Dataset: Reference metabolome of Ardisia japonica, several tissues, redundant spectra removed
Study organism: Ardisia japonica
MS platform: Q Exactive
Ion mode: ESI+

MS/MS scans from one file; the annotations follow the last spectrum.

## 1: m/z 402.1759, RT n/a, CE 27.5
85.0290 ... 46 [C4H5O2+], 135.0807 ... 43 [C9H11O+], 137.0598 ... 240, 153.0184 ... 48, 163.0754 ... 747 [C10H11O2+], 177.0909 ... 170 [C11H13O2+], 205.0856 ... 247 [C12H13O3+], 223.0966 ... 999 [C12H15O4+], 223.1308 ... 211, 224.0999 ... 46, 402.1778 ... 80 [C18H28NO9+ (precursor)]
## 2: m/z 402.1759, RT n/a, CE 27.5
85.0291 ... 44 [C4H5O2+], 107.0496 ... 54, 135.0804 ... 56 [C9H11O+], 137.0598 ... 268, 161.0600 ... 52 [C10H9O2+], 163.0754 ... 903 [C10H11O2+], 164.0790 ... 40, 177.0911 ... 202 [C11H13O2+], 205.0860 ... 246 [C12H13O3+], 223.0965 ... 999 [C12H15O4+], 224.0998 ... 54
## 3: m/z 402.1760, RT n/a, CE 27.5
69.0342 ... 78 [C4H5O+], 85.0290 ... 352 [C4H5O2+], 85.0654 ... 241 [C5H9O+], 97.0290 ... 82 [C5H5O2+], 121.0286 ... 796 [C7H5O2+], 127.0390 ... 74 [C6H7O3+], 139.0390 ... 999 [C7H7O3+], 145.0495 ... 177 [C6H9O4+], 149.0235 ... 95 [C8H5O3+]
## 4: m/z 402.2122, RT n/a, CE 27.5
85.0654 ... 213 [C5H9O+], 145.1013 ... 68 [C11H13+], 165.0910 ... 137 [C10H13O2+], 173.0960 ... 79 [C12H13O+], 205.1223 ... 789 [C13H17O2+], 223.1328 ... 999 [C13H19O3+]
## 5: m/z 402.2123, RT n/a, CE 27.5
57.0707 ... 73 [C4H9+], 85.0291 ... 66 [C4H5O2+], 91.0546 ... 61 [C7H7+], 121.0646 ... 61 [C8H9O+], 137.0591 ... 49 [C8H9O2+], 139.0387 ... 53 [C7H7O3+], 149.0234 ... 578 [C8H5O3+], 151.0751 ... 74 [C9H11O2+], 159.0806 ... 41 [C11H11O+], 174.1034 ... 121 [C12H14O+•], 175.0753 ... 74 [C11H11O2+], 176.0829 ... 81, 190.0998 ... 145 [C12H14O2+•], 205.1224 ... 999 [C13H17O2+], 206.1259 ... 42, 223.0964 ... 96 [C12H15O4+], 223.1326 ... 363 [C13H19O3+], 229.1216 ... 46
## 6: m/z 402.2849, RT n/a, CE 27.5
67.0551 ... 779 [C5H7+], 69.0707 ... 394 [C5H9+], 79.0550 ... 594 [C6H7+], 81.0705 ... 852 [C6H9+], 91.0549 ... 336 [C7H7+], 93.0702 ... 749 [C7H9+], 95.0861 ... 430 [C7H11+], 105.0704 ... 342 [C8H9+], 107.0858 ... 398 [C8H11+], 117.0702 ... 250 [C9H9+], 131.0859 ... 215 [C10H11+], 135.1170 ... 227 [C10H15+], 159.1168 ... 301 [C12H15+], 255.1592 ... 706 [C14H23O4+], 269.1749 ... 999 [C15H25O4+], 275.1995 ... 232, 349.2373 ... 295 [C21H33O4+ (2 H2O + NH3 lost)], 373.0923 ... 397
## 7: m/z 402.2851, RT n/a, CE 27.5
55.0189 ... 145 [C3H3O+], 55.0551 ... 199 [C4H7+], 67.0551 ... 489 [C5H7+], 69.0708 ... 143 [C5H9+], 79.0549 ... 202 [C6H7+], 81.0706 ... 502 [C6H9+], 91.0547 ... 374 [C7H7+], 93.0704 ... 253 [C7H9+], 95.0862 ... 238 [C7H11+], 105.0702 ... 328 [C8H9+], 107.0860 ... 250 [C8H11+], 109.1018 ... 414 [C8H13+], 133.1013 ... 466 [C10H13+], 151.1117 ... 277 [C10H15O+], 253.1432 ... 177, 275.2008 ... 227 [C18H27O2+], 349.2375 ... 140 [C21H33O4+ (2 H2O + NH3 lost)], 367.2482 ... 999 [C21H35O5+ (H2O + NH3 lost)]
## 8: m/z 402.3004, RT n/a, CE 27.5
70.0659 ... 999 [C4H8N+], 112.0760 ... 440 [C6H10NO+]

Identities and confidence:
1 (402.1759): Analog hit: Cnidioside A | O=C(O)CCc1cc2ccoc2cc1OC1OC(CO)C(O)C(O)C1O | [M+NH4]+ | delta +16.0313 | +CH4. Formula C18H24O9, [M+NH4]+. The formula is firmer than the structure.
2 (402.1759): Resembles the [M+NH4]+ spectrum of Cnidioside A (O=C(O)CCc1cc2ccoc2cc1OC1OC(CO)C(O)C(O)C1O, m/z 386.1446); the precursor differs by +CH4. Ion C18H28NO9+, neutral C18H24O9. Treat the relationship as a lead only.
3 (402.1760): C18H28NO9+; most likely C18H24O9 as [M+NH4]+. No structure assigned.
4 (402.2122): C19H32NO8+; most likely C19H28O8 as [M+NH4]+. No structure assigned.
5 (402.2123): C19H32NO8+; most likely C19H28O8 as [M+NH4]+. No structure assigned.
6 (402.2849): C21H40NO6+; most likely C21H36O6 as [M+NH4]+. No structure assigned.
7 (402.2851): C21H40NO6+; most likely C21H36O6 as [M+NH4]+. No structure assigned.
8 (402.3004): Ion formula C25H40NO3+; adduct and structure open.
Candidates for C25H39NO3 [M+H]+, with the chance of each: CCCCCCCCc1ccc(C(=O)CC2CCCN2C(=O)OC(C)(C)C)cc1, p=0.07; dodecyl 1-(2-phenylacetyl)pyrrolidine-2-carboxylate, CCCCCCCCCCCCOC(=O)C1CCCN1C(=O)Cc1ccccc1, p=0.04; none of these, p=0.89
